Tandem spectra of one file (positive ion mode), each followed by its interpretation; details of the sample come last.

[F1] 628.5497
610.5412:23[C37H72NO5+ loss of H2O] 592.5303:35[C37H70NO4+ loss of 2 H2O] 414.3212:3 328.2848:8[C19H38NO3+] 310.2741:100[C19H36NO2+] 300.2899:8[C18H38NO2+] 296.2584:3 293.2478:3 292.2636:38[C19H34NO+] 264.2685:3 135.1168:3 135.0806:3 132.0657:8[C5H10NO3+] 128.0704:2 121.1015:4 121.0651:3 114.0553:17[C5H8NO2+] 112.0761:7[C6H10NO+] 110.0605:14[C6H8NO+] 109.1017:4 107.0859:5[C8H11+] 102.0555:8[C4H8NO2+] 98.0606:6[C5H8NO+] 97.1018:4 95.0861:6[C7H11+] 93.0705:6[C7H9+] 84.0450:12[C4H6NO+] 83.0862:5[C6H11+] 82.0657:2 81.0705:6[C6H9+] 79.0549:3
Annotation: The ion is C37H74NO6+. Observed at 6.9 min.

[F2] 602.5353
585.5095:8[C35H69O6+ loss of NH3] 465.4303:10 433.4045:6 377.3780:65 359.3672:39 209.1385:18[C9H21O5+] 191.1278:6[C9H19O4+] 177.1121:7 163.1481:10[C12H19+] 161.1173:5[C8H17O3+] 159.1015:10[C8H15O3+] 151.1482:7[C11H19+] 149.1326:24[C11H17+] 139.1121:5[C9H15O+] 137.1327:9[C10H17+] 135.1169:33[C10H15+] 127.0756:8[C7H11O2+] 125.1326:6[C9H17+] 123.1171:23[C9H15+] 121.1014:16[C9H13+] 111.1172:19[C8H15+] 109.1016:39[C8H13+] 107.0859:11[C8H11+] 103.0758:100[C5H11O2+] 101.0603:8[C5H9O2+] 97.1017:36[C7H13+] 97.0653:6[C6H9O+] 95.0861:55[C7H11+] 93.0704:12[C7H9+] 89.0603:31 87.0447:5[C4H7O2+] 85.1018:8[C6H13+] 85.0655:11[C5H9O+] 83.0862:30[C6H11+] 81.0705:60[C6H9+] 79.0549:7[C6H7+]
Annotation: C35H72NO6+; most likely C35H68O6 as [M+NH4]+. No structure assigned. Class: Glycerolipids. Observed at 7.0 min.

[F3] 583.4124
583.4121:17[precursor] 491.3498:21 223.1482:18[C17H19+] 211.1481:20[C16H19+] 209.1322:28[C16H17+] 205.1587:27 203.1432:42 197.1325:27[C15H17+] 195.1170:25[C15H15+] 191.1434:18 185.1325:27[C14H17+] 183.1169:30[C14H15+] 175.1482:24[C13H19+] 173.1327:36[C13H17+] 171.1169:41[C13H15+] 169.1012:24[C13H13+] 165.1275:20 159.1170:47[C12H15+] 157.1013:58[C12H13+] 147.1168:43[C11H15+] 145.1012:70[C11H13+] 143.0856:29[C11H11+] 135.1168:28[C10H15+] 133.1013:61[C10H13+] 133.0649:82[C9H9O+] 131.0857:37[C10H11+] 123.1169:23[C9H15+] 121.1014:52[C9H13+] 119.0858:100[C9H11+] 109.1016:63[C8H13+] 107.0859:57[C8H11+] 105.0703:54[C8H9+] 95.0861:60[C7H11+] 93.0704:48[C7H9+] 91.0547:22 81.0705:51[C6H9+]
Annotation: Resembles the [M+H]+ spectrum of Astaxanthin (CC(C=CC=C(C)C=CC1C(C)C(=O)C(=O)CC1(C)C)=CC=CC=C(C)C=CC=C(C)C=CC1C(C)C(=O)C(=O)CC1(C)C, m/z 597.3938); the precursor differs by +H2 -O. Likely C40H54O3, observed as [M+H]+. Likely change: a carbonyl reduced to CH2. The scaffold is a hypothesis. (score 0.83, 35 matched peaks). Observed at 7.1 min.

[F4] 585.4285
211.1483:21[C16H19+] 209.1325:25[C16H17+] 197.1324:27[C15H17+] 187.1480:20[C14H19+] 185.1325:25[C14H17+] 183.1170:21[C14H15+] 175.1479:35[C13H19+] 173.1325:34[C13H17+] 171.1169:37[C13H15+] 169.1008:16[C13H13+] 167.1066:44[C10H15O2+] 165.1280:16[C11H17O+] 161.1323:17[C12H17+] 159.1167:46[C12H15+] 157.1012:48[C12H13+] 149.1328:19[C11H17+] 147.1168:33[C11H15+] 145.1013:77[C11H13+] 143.0856:25[C11H11+] 135.1168:50[C10H15+] 133.1013:67[C10H13+] 131.0857:29[C10H11+] 123.1171:27[C9H15+] 121.1014:80[C9H13+] 119.0858:100[C9H11+] 109.1016:67[C8H13+] 107.0860:65[C8H11+] 105.0703:49[C8H9+] 103.0758:45[C5H11O2+] 97.1017:24[C7H13+] 95.0860:79[C7H11+] 93.0704:66[C7H9+] 91.0547:20[C7H7+] 83.0860:24[C6H11+] 81.0705:79[C6H9+] 79.0548:18[C6H7+]
Annotation: C40H57O3+; most likely C40H56O3 as [M+H]+. No structure assigned. Class: Prenol lipids. Observed at 7.2 min.

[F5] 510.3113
510.3118:100[precursor] 398.1863:4[C25H24N3O2+] 264.2687:2 248.1645:38[C15H22NO2+] 236.2373:10 136.0394:38[C7H6NO2+] 132.0809:49[C9H10N+] 117.0577:3
Annotation: Neutral formula C33H39N3O2 ([M+H]+); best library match Cyasorb, SMILES CCCCCCCCOc1ccc(-c2nc(-c3ccc(C)cc3C)nc(-c3ccc(C)cc3C)n2)c(O)c1. Compound class: Phenol ethers. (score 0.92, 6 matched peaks). Observed at 7.8 min.

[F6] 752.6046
734.5947:19[C44H80NO7+ loss of H2O] 516.3890:38[C28H54NO7+] 500.3963:9[C28H54NO6+] 498.3794:27[C28H52NO6+] 488.3611:12[C26H50NO7+] 482.3847:6[C28H52NO5+] 474.3802:11[C26H52NO6+] 470.3398:12 456.3688:5[C26H50NO5+] 454.3921:7 436.3819:4 426.3590:5[C25H48NO4+] 394.3324:4[C24H44NO3+] 279.2334:8[C18H31O2+] 252.1442:100[C10H22NO6+] 236.1493:70[C10H22NO5+] 216.1232:5[C10H18NO4+] 160.0969:4[C7H14NO3+] 149.1327:3 144.1019:12[C7H14NO2+] 135.1173:4[C10H15+] 132.1018:7[C6H14NO2+] 123.1174:6[C9H15+] 121.1014:4[C9H13+] 118.0866:33[C5H12NO2+] 116.0713:5[C5H10NO2+] 111.1173:3 109.1017:11[C8H13+] 104.1074:30[C5H14NO+] 100.0760:8[C5H10NO+] 97.1019:6[C7H13+] 95.0860:19[C7H11+] 93.0706:4[C7H9+] 84.0813:4[C5H10N+] 83.0862:8[C6H11+] 81.0704:18[C6H9+]
Annotation: Ion C44H82NO8+; neutral C44H81NO8, RDBE 5; structure open. Observed at 7.9 min.

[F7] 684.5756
684.5759:100[precursor] 474.3783:20[C26H52NO6+] 460.3602:19 456.3675:13[C26H50NO5+] 446.3414:10 442.3524:13[C25H48NO5+] 428.3367:8[C24H46NO5+] 237.1525:5 236.1492:95[C10H22NO5+] 162.1123:5[C7H16NO3+] 144.1020:18[C7H14NO2+] 115.0868:4 95.0857:2 81.0704:2
Annotation: DGTS or DGTA betaine lipid; DGTS 30:0; C40H77NO7; [M+H]+. Only the total of carbons and double bonds is known. Observed at 7.9 min.

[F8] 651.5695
651.5683:22[precursor] 633.5596:3 397.3426:2 395.3278:2 377.3150:3 369.3117:12[C21H41N2O3+] 352.2845:5[C21H38NO3+] 351.3007:20[C21H39N2O2+] 333.2898:6[C21H37N2O+] 237.2214:3 141.0662:2 135.1173:2 133.0973:2 121.1018:2 116.0709:12[C5H10NO2+] 115.0869:100[C5H11N2O+] 109.1015:2 97.1016:2 97.0765:3 95.0862:4 83.0861:3 81.0707:3
Annotation: C39H75N2O5+; most likely C39H74N2O5 as [M+H]+. No structure assigned. Class: Carboxylic acids and derivatives. Observed at 8.0 min.
Candidates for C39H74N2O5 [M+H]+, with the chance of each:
  CCCCCCCCC=CCCCCCCCC(=O)OC(CCCCCCCCCCCCC)CC(=O)NC(CCCN)C(=O)O (in silico) (9%)
  CCCCCCCCC=CCCCCCCCC(=O)OC(CCCCCCCC)CCCCCCC(=O)NC(CCCN)C(=O)O (7%)
  none of these (84%)

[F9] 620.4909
602.4822:25[C34H68NO5S+ loss of H2O] 584.4725:18[C34H66NO4S+ loss of 2 H2O] 441.9966:3 378.2683:14[C19H40NO4S+] 360.2556:13[C19H38NO3S+] 352.2516:69[C17H38NO4S+] 334.2408:100[C17H36NO3S+] 314.0017:4 313.9684:3 278.2846:5[C19H36N+] 252.2690:11[C17H34N+] 149.1330:2 137.1325:5[C10H17+] 135.1168:3 124.0065:43[C2H6NO3S+] 123.1169:7[C9H15+] 111.1171:4 109.1017:8[C8H13+] 105.9954:3 97.1016:6[C7H13+] 95.0860:11[C7H11+] 83.0862:6[C6H11+] 81.0706:12[C6H9+] 76.0919:2
Annotation: C34H70NO6S+; most likely C34H69NO6S as [M+H]+. No structure assigned. Class: Fatty Acyls. Observed at 8.1 min.
Candidates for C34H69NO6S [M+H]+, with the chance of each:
  Sulfobacin A, CC(C)CCCCCCCCCCCC(O)CC(=O)NC(CS(=O)(=O)O)C(O)CCCCCCCCCCCC(C)C (41%)
  CCCCCCCCCCCCCCCC(O)C(=O)NC(CS(=O)(=O)O)C(O)CCCCCCCCCCCCCC (8%)
  none of these (51%)

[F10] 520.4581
339.3625:13[C23H47O+] 321.3537:3 313.9699:4 313.9380:6 307.9624:3 280.1469:3 161.8477:2 139.1485:8[C10H19+] 125.1326:30[C9H17+] 115.0395:7[C5H7O3+] 111.1172:63[C8H15+] 99.1174:3 97.1017:100[C7H13+] 97.0290:11[C5H5O2+] 95.0862:3 87.0450:4 85.1018:26[C6H13+] 83.0862:62[C6H11+] 81.0707:8[C6H9+]
Annotation: C29H62NO6+; most likely C29H58O6 as [M+NH4]+. No structure assigned. Observed at 8.4 min.

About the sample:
Acquired on: Q Exactive
Study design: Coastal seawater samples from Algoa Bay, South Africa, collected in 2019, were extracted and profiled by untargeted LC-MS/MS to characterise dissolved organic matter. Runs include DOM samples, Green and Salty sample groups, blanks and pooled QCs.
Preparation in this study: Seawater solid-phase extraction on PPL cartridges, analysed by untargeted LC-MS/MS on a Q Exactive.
Run type: pooled QC
Data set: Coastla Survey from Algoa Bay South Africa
